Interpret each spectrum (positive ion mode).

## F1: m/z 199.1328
• peak 143.070 / 100 "C7H11O3+ (C4H8 lost)"
• peak 69.070 / 55 "C5H9+ (C6H10O3 lost)"
• peak 97.065 / 27 "C6H9O+ (C5H10O2 lost)"
• peak 115.075 / 21 "C6H11O2+ (C5H8O lost)"
• peak 79.054 / 15 "C6H7+ (C5H12O3 lost)"
• peak 74.097 / 13
• peak 128.951 / 9
• peak 80.948 / 8
• peak 125.060 / 8 "C7H9O2+ (C4H10O lost)"
• peak 57.070 / 8 "C4H9+ (C7H10O3 lost)"
• peak 73.065 / 6 "C4H9O+ (C7H10O2 lost)"
• peak 146.961 / 6
• peak 135.945 / 4
• peak 100.076 / 4
• peak 158.962 / 4
• peak 144.074 / 4
• peak 81.034 / 4
• peak 82.945 / 2
Interpretation: Ion formula C11H19O3+; adduct and structure open. RT 4.8 min.

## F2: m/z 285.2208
• peak 243.175 / 100 "C17H23O+ (C3H6 lost)"
• peak 97.065 / 54 "C6H9O+ (C14H20 lost)"
• peak 91.054 / 48 "C7H7+ (C13H22O lost)"
• peak 285.221 / 41 "precursor"
• peak 145.101 / 31 "C11H13+ (C9H16O lost)"
• peak 147.117 / 27 "C11H15+ (C9H14O lost)"
• peak 133.101 / 25 "C10H13+ (C10H16O lost)"
• peak 105.070 / 16 "C8H9+ (C12H20O lost)"
• peak 95.086 / 13 "C7H11+ (C13H18O lost)"
• peak 109.101 / 13 "C8H13+ (C12H16O lost)"
• peak 81.070 / 12 "C6H9+"
• peak 187.148 / 11 "C14H19+ (C6H10O lost)"
• peak 69.070 / 11 "C5H9+"
• peak 244.177 / 10
• peak 107.085 / 9 "C8H11+ (C12H18O lost)"
• peak 57.070 / 8 "C4H9+"
• peak 117.070 / 8 "C9H9+ (C11H20O lost)"
• peak 60.081 / 8
Interpretation: Ion formula C20H29O+; adduct and structure open. RT 5.2 min.

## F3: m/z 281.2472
• peak 95.086 / 100 "C7H11+ (C11H22O2 lost)"
• peak 83.086 / 85 "C6H11+ (C12H22O2 lost)"
• peak 69.070 / 84 "C5H9+"
• peak 81.070 / 66 "C6H9+"
• peak 109.101 / 62 "C8H13+ (C10H20O2 lost)"
• peak 71.086 / 60 "C5H11+"
• peak 97.101 / 59 "C7H13+ (C11H20O2 lost)"
• peak 57.070 / 47 "C4H9+"
• peak 123.117 / 43 "C9H15+ (C9H18O2 lost)"
• peak 99.080 / 39 "C6H11O+ (C12H22O lost)"
• peak 67.055 / 35 "C5H7+"
• peak 121.102 / 34 "C9H13+ (C9H20O2 lost)"
• peak 55.055 / 30 "C4H7+"
• peak 85.101 / 29 "C6H13+ (C12H20O2 lost)"
• peak 111.117 / 27 "C8H15+ (C10H18O2 lost)"
• peak 147.117 / 27 "C11H15+ (C7H18O2 lost)"
• peak 135.117 / 22 "C10H15+ (C8H18O2 lost)"
• peak 149.133 / 21 "C11H17+ (C7H16O2 lost)"
Interpretation: Ion formula C18H33O2+; adduct and structure open. Likely class: Fatty Acyls. RT 4.9 min.

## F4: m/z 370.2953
• peak 227.128 / 100 "C12H19O4+ (C9H21N lost)"
• peak 121.065 / 89 "C8H9O+"
• peak 71.086 / 64 "C5H11+"
• peak 165.091 / 59 "C10H13O2+"
• peak 89.060 / 45
• peak 85.101 / 40 "C6H13+"
• peak 57.070 / 30 "C4H9+"
• peak 133.086 / 19
• peak 93.070 / 11 "C7H9+"
• peak 139.076 / 8 "C8H11O2+"
• peak 228.132 / 6
• peak 95.086 / 5 "C7H11+"
• peak 81.070 / 5 "C6H9+"
• peak 95.049 / 4 "C6H7O+"
• peak 147.080 / 4 "C10H11O+"
• peak 80.948 / 4
• peak 109.101 / 4
• peak 67.055 / 3
Interpretation: Likely formula C21H36O4 ([M+NH4]+, ion C21H40NO4+). RT 4.8 min.
Possible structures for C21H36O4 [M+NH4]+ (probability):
  CCCCCCC(C)(C)c1ccc(OCCOCCOCCO)cc1 (30%)
  not listed (70%)

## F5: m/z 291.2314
• peak 179.107 / 100 "C11H15O2+ (C8H16 lost)"
• peak 291.231 / 44 "precursor"
• peak 57.070 / 41 "C4H9+"
• peak 235.170 / 20 "C15H23O2+ (C4H8 lost)"
• peak 85.065 / 16 "C5H9O+"
• peak 180.111 / 5
• peak 80.948 / 5
• peak 249.185 / 4
Interpretation: Likely formula C19H30O2 ([M+H]+, ion C19H31O2+). RT 5.1 min.
Possible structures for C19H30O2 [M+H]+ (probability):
  1-(3,5-ditert-butyl-4-hydroxyphenyl)pentan-1-one, CCCCC(=O)c1cc(C(C)(C)C)c(O)c(C(C)(C)C)c1 (10%)
  not listed (90%)

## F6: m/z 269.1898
• peak 213.128 / 100 "C15H17O+ (C4H8 lost)"
• peak 269.190 / 83 "precursor"
• peak 227.143 / 70 "C16H19O+ (C3H6 lost)"
• peak 171.081 / 57 "C12H11O+ (C7H14 lost)"
• peak 69.070 / 13 "C5H9+"
• peak 80.948 / 12
• peak 95.086 / 10 "C7H11+ (C12H14O lost)"
• peak 109.101 / 9 "C8H13+ (C11H12O lost)"
• peak 82.945 / 7
• peak 81.070 / 7 "C6H9+ (C13H16O lost)"
• peak 123.117 / 7 "C9H15+ (C10H10O lost)"
• peak 57.070 / 6 "C4H9+"
• peak 214.130 / 6
• peak 228.231 / 5
• peak 226.135 / 5
• peak 228.146 / 5
• peak 97.101 / 5 "C7H13+ (C12H12O lost)"
• peak 137.133 / 5 "C10H17+ (C9H8O lost)"
Interpretation: Ion formula C19H25O+; adduct and structure open. RT 4.9 min.
Possible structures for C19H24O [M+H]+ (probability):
  CC1CCCC2(C)C1=CC(=O)c1cc(C(C)C)ccc12 (10%)
  not listed (90%)

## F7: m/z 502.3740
• peak 89.060 / 100
• peak 133.086 / 62
• peak 121.065 / 52 "C8H9O+"
• peak 71.086 / 41 "C5H11+"
• peak 165.091 / 35 "C10H13O2+"
• peak 359.206 / 34 "C18H31O7+ (C9H21N lost)"
• peak 291.232 / 27
• peak 85.101 / 25 "C6H13+"
• peak 177.113 / 19
• peak 247.206 / 17 "C17H27O+"
• peak 485.346 / 15 "C27H49O7+ (NH3 lost)"
• peak 80.948 / 14
• peak 147.081 / 14 "C10H11O+"
• peak 57.070 / 13 "C4H9+"
• peak 119.086 / 13 "C9H11+"
• peak 209.118 / 11 "C12H17O3+"
• peak 189.164 / 11 "C14H21+"
• peak 149.096 / 11 "C10H13O+"
Interpretation: Ion formula C27H52NO7+; adduct and structure open. Likely class: Benzene and substituted derivatives. RT 4.8 min.

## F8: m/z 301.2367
• peak 189.112 / 100 "C9H17O4+ (C8H16 lost)"
• peak 125.096 / 56 "C8H13O+ (C9H20O3 lost)"
• peak 97.101 / 38 "C7H13+"
• peak 71.086 / 23 "C5H11+"
• peak 57.070 / 22 "C4H9+"
• peak 171.102 / 19 "C9H15O3+ (C8H18O lost)"
• peak 83.086 / 12 "C6H11+"
• peak 107.086 / 8 "C8H11+ (C9H22O4 lost)"
• peak 55.055 / 7 "C4H7+"
• peak 143.107 / 4 "C8H15O2+ (C9H18O2 lost)"
• peak 153.091 / 4 "C9H13O2+ (C8H20O2 lost)"
• peak 135.080 / 4
• peak 81.070 / 3
• peak 67.055 / 3
• peak 69.034 / 3
• peak 190.115 / 3
• peak 69.070 / 2
• peak 93.070 / 2
Interpretation: Likely formula C17H32O4 ([M+H]+, ion C17H33O4+). RT 4.8 min.
Possible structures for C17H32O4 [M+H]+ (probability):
  Dibutyl nonanedioate, CCCCOC(=O)CCCCCCCC(=O)OCCCC (9%)
  bis(2-methylpropyl) nonanedioate, CC(C)COC(=O)CCCCCCCC(=O)OCC(C)C (4%)
  not listed (87%)

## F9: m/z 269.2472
• peak 219.211 / 100 "C16H27+ (CH6O2 lost)"
• peak 69.070 / 90 "C5H9+"
• peak 83.086 / 90 "C6H11+ (C11H22O2 lost)"
• peak 121.101 / 75 "C9H13+ (C8H20O2 lost)"
• peak 135.117 / 74 "C10H15+ (C7H18O2 lost)"
• peak 81.070 / 73 "C6H9+ (C11H24O2 lost)"
• peak 57.070 / 69 "C4H9+"
• peak 97.101 / 69 "C7H13+ (C10H20O2 lost)"
• peak 237.221 / 62 "C16H29O+ (CH4O lost)"
• peak 95.086 / 59 "C7H11+ (C10H22O2 lost)"
• peak 149.133 / 56
• peak 71.086 / 43 "C5H11+ (C12H22O2 lost)"
• peak 109.101 / 38 "C8H13+ (C9H20O2 lost)"
• peak 107.086 / 38 "C8H11+ (C9H22O2 lost)"
• peak 123.117 / 36 "C9H15+ (C8H18O2 lost)"
• peak 163.148 / 35
• peak 93.070 / 35 "C7H9+ (C10H24O2 lost)"
• peak 55.055 / 33 "C4H7+"
Interpretation: Ion formula C17H33O2+; adduct and structure open. RT 5.2 min.
Possible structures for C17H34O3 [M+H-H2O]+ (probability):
  methyl 7-hydroxyhexadecanoate, CCCCCCCCCC(O)CCCCCC(=O)OC (7%)
  methyl 10-hydroxyhexadecanoate, CCCCCCC(O)CCCCCCCCC(=O)OC (7%)
  methyl 8-hydroxyhexadecanoate, CCCCCCCCC(O)CCCCCCC(=O)OC (6%)
  methyl 6-hydroxyhexadecanoate, CCCCCCCCCCC(O)CCCCC(=O)OC (5%)
  methyl 9-hydroxyhexadecanoate, CCCCCCCC(O)CCCCCCCC(=O)OC (3%)
  not listed (72%)

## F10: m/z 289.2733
• peak 89.060 / 100
• peak 107.070 / 99 "C4H11O3+ (C13H26 lost)"
• peak 57.070 / 31 "C4H9+"
• peak 71.086 / 21 "C5H11+"
• peak 85.101 / 14 "C6H13+"
• peak 271.242 / 6
• peak 166.098 / 2
• peak 124.087 / 2
• peak 81.070 / 2
• peak 215.179 / 2
Interpretation: Likely formula C17H36O3 ([M+H]+, ion C17H37O3+). RT 5.1 min.
Possible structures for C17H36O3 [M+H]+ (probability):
  2-(2-tridecoxyethoxy)ethanol, CCCCCCCCCCCCCOCCOCCO (27%)
  not listed (73%)

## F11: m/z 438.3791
• peak 89.060 / 100
• peak 133.086 / 68
• peak 239.149 / 54 "C10H23O6+ (C13H29N lost)"
• peak 71.086 / 33 "C5H11+"
• peak 57.070 / 32 "C4H9+"
• peak 85.101 / 18 "C6H13+"
• peak 177.113 / 14
• peak 421.354 / 12 "C23H49O6+ (NH3 lost)"
• peak 80.948 / 11
• peak 177.091 / 7
• peak 291.195 / 6
• peak 151.097 / 3
• peak 273.184 / 3
• peak 240.152 / 3
• peak 95.086 / 2
• peak 107.071 / 2
• peak 99.117 / 2
Interpretation: Likely formula C23H48O6 ([M+NH4]+, ion C23H52NO6+). Likely class: Organooxygen compounds. RT 5.0 min.
Possible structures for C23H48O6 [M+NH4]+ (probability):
  2-[2-[2-[2-(2-tridecoxyethoxy)ethoxy]ethoxy]ethoxy]ethanol, CCCCCCCCCCCCCOCCOCCOCCOCCOCCO (30%)
  not listed (70%)

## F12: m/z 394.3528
• peak 89.060 / 100
• peak 195.123 / 91 "C8H19O5+ (C13H29N lost)"
• peak 133.086 / 43
• peak 57.070 / 17 "C4H9+"
• peak 80.948 / 15
• peak 71.086 / 13 "C5H11+"
• peak 73.029 / 10 "C3H5O2+"
• peak 151.097 / 10 "C6H15O4+"
• peak 107.071 / 9 "C4H11O3+"
• peak 85.102 / 9 "C6H13+"
• peak 177.113 / 8
• peak 242.849 / 3
• peak 184.889 / 3
• peak 82.945 / 2
• peak 377.327 / 2
Interpretation: Likely formula C21H44O5 ([M+NH4]+, ion C21H48NO5+). Likely class: Organooxygen compounds. RT 5.2 min.
Possible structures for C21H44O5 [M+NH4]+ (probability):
  2-[2-[2-(2-tridecoxyethoxy)ethoxy]ethoxy]ethanol, CCCCCCCCCCCCCOCCOCCOCCOCCO (30%)
  2-[2-[2-[2-(11-methyldodecoxy)ethoxy]ethoxy]ethoxy]ethanol, CC(C)CCCCCCCCCCOCCOCCOCCOCCO (5%)
  not listed (65%)

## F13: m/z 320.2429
• peak 89.023 / 100 "C3H5O3+"
• peak 145.086 / 48 "C7H13O3+ (C9H21NO2 lost)"
• peak 71.013 / 12 "C3H3O2+"
• peak 57.070 / 7 "C4H9+"
Interpretation: Ion formula C16H34NO5+; adduct and structure open. RT 5.0 min.

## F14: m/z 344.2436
• peak 74.060 / 100 "C3H8NO+"
• peak 288.180 / 93 "C14H26NO5+ (C4H8 lost)"
• peak 124.112 / 19 "C8H14N+"
• peak 156.138 / 11 "C9H18NO+ (C9H16O4 lost)"
• peak 289.183 / 11
• peak 233.154 / 10 "C15H21O2+ (C3H13NO3 lost)"
• peak 100.076 / 9 "C5H10NO+"
• peak 57.070 / 8 "C4H9+"
• peak 80.948 / 8
• peak 123.117 / 7 "C9H15+"
• peak 72.081 / 5 "C4H10N+"
• peak 58.066 / 4 "C3H8N+"
• peak 288.148 / 4
• peak 82.945 / 4
• peak 89.060 / 3
• peak 133.086 / 3
• peak 95.086 / 3
• peak 109.102 / 3
Interpretation: Likely formula C18H33NO5 ([M+H]+, ion C18H34NO5+). RT 5.1 min.

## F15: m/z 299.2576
• peak 83.086 / 100 "C6H11+"
• peak 95.086 / 94 "C7H11+"
• peak 69.070 / 92 "C5H9+"
• peak 97.101 / 91 "C7H13+"
• peak 81.070 / 69 "C6H9+"
• peak 109.101 / 64 "C8H13+ (C10H22O3 lost)"
• peak 57.070 / 62 "C4H9+"
• peak 85.101 / 58 "C6H13+"
• peak 113.096 / 54 "C7H13O+ (C11H22O2 lost)"
• peak 111.117 / 48 "C8H15+ (C10H20O3 lost)"
• peak 123.117 / 38 "C9H15+ (C9H20O3 lost)"
• peak 245.226 / 34 "C18H29+ (3 H2O lost)"
• peak 71.086 / 30 "C5H11+"
• peak 55.055 / 29 "C4H7+"
• peak 67.055 / 29 "C5H7+"
• peak 135.117 / 27 "C10H15+ (C8H20O3 lost)"
• peak 121.101 / 21 "C9H13+ (C9H22O3 lost)"
• peak 137.133 / 20 "C10H17+ (C8H18O3 lost)"
Interpretation: Ion formula C18H35O3+; adduct and structure open. RT 4.9 min.

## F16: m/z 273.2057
• peak 143.070 / 100 "C7H11O3+ (C8H18O lost)"
• peak 125.060 / 18 "C7H9O2+ (C8H20O2 lost)"
• peak 115.075 / 13 "C6H11O2+ (C9H18O2 lost)"
• peak 69.070 / 12 "C5H9+"
• peak 217.144 / 9 "C11H21O4+ (C4H8 lost)"
• peak 161.081 / 9 "C7H13O4+ (C8H16 lost)"
• peak 97.065 / 9 "C6H9O+ (C9H20O3 lost)"
• peak 111.044 / 5 "C6H7O2+ (C9H22O2 lost)"
• peak 79.054 / 3
• peak 144.074 / 3
• peak 57.070 / 3
• peak 199.133 / 3
Interpretation: Likely formula C15H28O4 ([M+H]+, ion C15H29O4+). RT 4.8 min.

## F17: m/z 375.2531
• peak 343.227 / 100 "C22H31O3+ (CH4O lost)"
• peak 233.154 / 14 "C15H21O2+ (C8H14O2 lost)"
• peak 344.231 / 13
• peak 57.070 / 5 "C4H9+"
• peak 299.236 / 4
• peak 315.232 / 3
• peak 109.065 / 3
• peak 243.175 / 2
Interpretation: Likely formula C23H34O4 ([M+H]+, ion C23H35O4+). Likely class: Organooxygen compounds. RT 5.1 min.
Possible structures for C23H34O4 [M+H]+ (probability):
  COC(=O)C1CCCCC1C(=O)c1cc(C(C)(C)C)c(O)c(C(C)(C)C)c1 (in silico) (10%)
  not listed (90%)

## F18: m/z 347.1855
• peak 273.112 / 100 "C16H17O4+ (C4H10O lost)"
• peak 57.070 / 80 "C4H9+"
• peak 245.118 / 43 "C15H17O3+ (C5H10O2 lost)"
• peak 217.123 / 41 "C14H17O2+ (C6H10O3 lost)"
• peak 189.128 / 24 "C13H17O+ (C7H10O4 lost)"
• peak 263.129 / 9 "C15H19O4+ (C5H8O lost)"
• peak 199.113 / 8 "C14H15O+ (C6H12O4 lost)"
• peak 80.948 / 7
• peak 201.128 / 7 "C14H17O+ (C6H10O4 lost)"
• peak 291.122 / 7 "C16H19O5+ (C4H8 lost)"
• peak 243.138 / 7 "C16H19O2+ (C4H8O3 lost)"
• peak 207.065 / 7 "C11H11O4+ (C9H16O lost)"
• peak 227.107 / 6 "C15H15O2+ (C5H12O3 lost)"
• peak 109.065 / 6 "C7H9O+"
• peak 161.060 / 5 "C10H9O2+ (C10H18O3 lost)"
• peak 301.179 / 5 "C19H25O3+ (CH2O2 lost)"
• peak 161.096 / 4 "C11H13O+ (C9H14O4 lost)"
• peak 111.080 / 4 "C7H11O+"
Interpretation: Ion formula C20H27O5+; adduct and structure open. RT 4.9 min.

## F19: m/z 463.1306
• peak 299.061 / 100 "C16H13NO3S+•"
• peak 223.064 / 62
• peak 225.043 / 59
• peak 91.057 / 28 "C4H11S+"
• peak 167.055 / 25
• peak 355.070 / 19
• peak 285.009 / 15
• peak 300.063 / 13
• peak 227.023 / 10
• peak 149.046 / 8
• peak 297.084 / 7
• peak 281.052 / 7 "C16H7F2N2O+ (C7H15FO2S lost)"
• peak 283.031 / 6
• peak 224.064 / 6
• peak 73.047 / 6
• peak 80.948 / 5
• peak 226.045 / 5
• peak 356.073 / 5
Interpretation: Ion formula C23H22F3N2O3S+; adduct and structure open. RT 5.2 min.

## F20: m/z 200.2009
• peak 200.201 / 100 "precursor"
• peak 69.070 / 26 "C5H9+ (C7H17NO lost)"
• peak 84.081 / 20 "C5H10N+ (C7H16O lost)"
• peak 70.065 / 18 "C4H8N+ (C8H18O lost)"
• peak 128.951 / 17
• peak 83.086 / 16 "C6H11+ (C6H15NO lost)"
• peak 55.055 / 15 "C4H7+ (C8H19NO lost)"
• peak 146.961 / 12
• peak 97.101 / 10 "C7H13+ (C5H13NO lost)"
• peak 74.097 / 9 "C4H12N+ (C8H14O lost)"
• peak 82.945 / 7
• peak 135.945 / 6
• peak 57.070 / 6 "C4H9+ (C8H17NO lost)"
• peak 158.961 / 6
• peak 131.974 / 6
• peak 153.956 / 5
• peak 67.055 / 5 "C5H7+ (C7H19NO lost)"
• peak 55.935 / 4
Interpretation: Likely formula C12H25NO ([M+H]+, ion C12H26NO+). RT 4.8 min.

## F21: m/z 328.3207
• peak 109.101 / 100 "C8H13+"
• peak 69.070 / 81 "C5H9+"
• peak 311.293 / 78 "C20H39O2+ (NH3 lost)"
• peak 151.148 / 65 "C11H19+ (C9H23NO2 lost)"
• peak 95.086 / 57 "C7H11+"
• peak 83.086 / 49 "C6H11+"
• peak 123.117 / 47 "C9H15+"
• peak 97.101 / 38 "C7H13+"
• peak 111.117 / 37 "C8H15+"
• peak 149.133 / 33 "C11H17+ (C9H25NO2 lost)"
• peak 81.070 / 31 "C6H9+"
• peak 137.133 / 30 "C10H17+ (C10H25NO2 lost)"
• peak 80.948 / 29
• peak 165.164 / 23 "C12H21+ (C8H21NO2 lost)"
• peak 82.945 / 23
• peak 191.179 / 19
• peak 57.070 / 19 "C4H9+"
• peak 135.117 / 17 "C10H15+ (C10H27NO2 lost)"
Interpretation: Likely formula C20H38O2 ([M+NH4]+, ion C20H42NO2+). RT 5.2 min.

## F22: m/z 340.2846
• peak 340.285 / 100 "precursor"
• peak 298.273 / 47 "C18H36NO2+ (C2H2O lost)"
• peak 60.045 / 37 "C2H6NO+"
• peak 280.263 / 24 "C18H34NO+ (C2H4O2 lost)"
• peak 69.070 / 17 "C5H9+"
• peak 97.101 / 14 "C7H13+"
• peak 83.086 / 13 "C6H11+"
• peak 95.086 / 12 "C7H11+"
• peak 142.159 / 11 "C9H20N+ (C11H18O3 lost)"
• peak 109.101 / 9 "C8H13+"
• peak 263.236 / 8 "C18H31O+ (C2H7NO2 lost)"
• peak 81.070 / 8 "C6H9+"
• peak 133.101 / 7 "C10H13+"
• peak 123.117 / 6 "C9H15+"
• peak 57.070 / 6 "C4H9+"
• peak 111.117 / 6 "C8H15+"
• peak 322.275 / 6 "C20H36NO2+ (H2O lost)"
• peak 299.278 / 5
Interpretation: Likely formula C20H37NO3 ([M+H]+, ion C20H38NO3+). Likely class: Fatty Acyls. RT 5.0 min.

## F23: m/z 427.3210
• peak 69.070 / 100 "C5H9+"
• peak 83.086 / 31 "C6H11+"
• peak 267.174 / 25 "C19H23O+ (C9H20O2 lost)"
• peak 409.311 / 20 "C28H41O2+ (H2O lost)"
• peak 57.070 / 19 "C4H9+"
• peak 285.184 / 13 "C19H25O2+ (C9H18O lost)"
• peak 391.299 / 11 "C28H39O+ (2 H2O lost)"
• peak 125.132 / 11 "C9H17+"
• peak 173.096 / 10 "C12H13O+"
• peak 135.117 / 9 "C10H15+"
• peak 191.106 / 8 "C12H15O2+"
• peak 123.117 / 7 "C9H15+"
• peak 81.070 / 7 "C6H9+"
• peak 80.948 / 7
• peak 283.168 / 7
• peak 107.086 / 7 "C8H11+"
• peak 239.179 / 6 "C18H23+ (C10H20O3 lost)"
• peak 95.085 / 6 "C7H11+"
Interpretation: Ion formula C28H43O3+; adduct and structure open. Likely class: Steroids and steroid derivatives. RT 5.2 min.

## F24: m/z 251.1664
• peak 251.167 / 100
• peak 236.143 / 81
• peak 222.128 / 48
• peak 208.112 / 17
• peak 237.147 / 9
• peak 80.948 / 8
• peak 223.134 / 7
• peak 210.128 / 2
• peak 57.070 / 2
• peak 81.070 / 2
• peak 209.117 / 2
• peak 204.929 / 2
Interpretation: Unknown. RT 5.1 min.

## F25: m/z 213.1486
• peak 83.086 / 100 "C6H11+ (C6H10O3 lost)"
• peak 149.941 / 80
• peak 111.081 / 39 "C7H11O+ (C5H10O2 lost)"
• peak 131.930 / 32
• peak 55.055 / 25 "C4H7+ (C8H14O3 lost)"
• peak 69.070 / 17 "C5H9+ (C7H12O3 lost)"
• peak 157.086 / 15 "C8H13O3+ (C4H8 lost)"
• peak 129.091 / 14 "C7H13O2+ (C5H8O lost)"
• peak 139.076 / 9 "C8H11O2+ (C4H10O lost)"
• peak 172.957 / 7
• peak 90.903 / 7
• peak 93.070 / 7 "C7H9+ (C5H12O3 lost)"
• peak 175.097 / 7
• peak 57.070 / 5 "C4H9+ (C8H12O3 lost)"
• peak 121.065 / 5
• peak 97.065 / 4 "C6H9O+ (C6H12O2 lost)"
• peak 95.085 / 4 "C7H11+ (C5H10O3 lost)"
• peak 88.076 / 4
Interpretation: Ion formula C12H21O3+; adduct and structure open. RT 5.0 min.

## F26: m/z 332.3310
• peak 332.331 / 100 "precursor"
• peak 91.054 / 46 "C7H7+"
• peak 240.269 / 20 "C16H34N+ (C7H8 lost)"
• peak 58.066 / 17 "C3H8N+"
• peak 89.060 / 15
• peak 57.070 / 10 "C4H9+"
• peak 71.086 / 9 "C5H11+"
• peak 151.097 / 7
• peak 80.948 / 5
• peak 85.101 / 5 "C6H13+"
• peak 69.070 / 3 "C5H9+"
• peak 315.232 / 2
• peak 95.085 / 2 "C7H11+"
• peak 149.059 / 2
• peak 287.242 / 2
• peak 308.833 / 2
• peak 133.086 / 2
• peak 149.133 / 2
Interpretation: Benzyl-dimethyl-tetradecylammonium, CCCCCCCCCCCCCC[N+](C)(C)Cc1ccccc1 or a close isomer (C23H42N, [M]+). RT 5.1 min.
Possible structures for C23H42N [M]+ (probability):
  Benzyl-dimethyl-tetradecylammonium, CCCCCCCCCCCCCC[N+](C)(C)Cc1ccccc1 (94%)
  not listed (6%)

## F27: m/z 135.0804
• peak 107.049 / 100 "C7H7O+ (C2H4 lost)"
• peak 95.049 / 78 "C6H7O+ (C3H4 lost)"
• peak 135.081 / 64 "precursor"
• peak 71.029 / 11
• peak 105.045 / 8
• peak 108.052 / 6
• peak 107.086 / 6 "C8H11+ (CO lost)"
• peak 77.039 / 4
• peak 96.053 / 3
• peak 53.039 / 3
• peak 80.035 / 2
• peak 91.054 / 2
Interpretation: Ion formula C9H11O+; adduct and structure open. Likely class: Phenol ethers. RT 5.1 min.

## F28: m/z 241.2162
• peak 57.070 / 100 "C4H9+ (C11H20O2 lost)"
• peak 69.070 / 75 "C5H9+ (C10H20O2 lost)"
• peak 97.101 / 64 "C7H13+ (C8H16O2 lost)"
• peak 83.086 / 57 "C6H11+ (C9H18O2 lost)"
• peak 71.086 / 55 "C5H11+ (C10H18O2 lost)"
• peak 85.101 / 35 "C6H13+ (C9H16O2 lost)"
• peak 121.101 / 34 "C9H13+ (C6H16O2 lost)"
• peak 111.117 / 31 "C8H15+ (C7H14O2 lost)"
• peak 109.101 / 30 "C8H13+ (C7H16O2 lost)"
• peak 205.196 / 28 "C15H25+ (2 H2O lost)"
• peak 95.086 / 27 "C7H11+ (C8H18O2 lost)"
• peak 223.206 / 25 "C15H27O+ (H2O lost)"
• peak 55.055 / 23 "C4H7+ (C11H22O2 lost)"
• peak 149.133 / 16
• peak 153.128 / 15 "C10H17O+ (C5H12O lost)"
• peak 81.070 / 15 "C6H9+ (C9H20O2 lost)"
• peak 139.112 / 12 "C9H15O+ (C6H14O lost)"
• peak 135.117 / 12
Interpretation: Ion formula C15H29O2+; adduct and structure open. RT 5.0 min.

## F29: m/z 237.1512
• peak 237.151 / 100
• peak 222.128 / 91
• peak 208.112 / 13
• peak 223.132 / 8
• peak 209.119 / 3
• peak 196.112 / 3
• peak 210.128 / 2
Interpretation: Unknown. RT 4.9 min.

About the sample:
Source given for the study: environmental samples
Instrument: Q Exactive
Preparation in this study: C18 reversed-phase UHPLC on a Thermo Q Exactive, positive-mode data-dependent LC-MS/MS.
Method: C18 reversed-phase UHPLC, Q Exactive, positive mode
Project: EMP 500 Metabolomics
Repository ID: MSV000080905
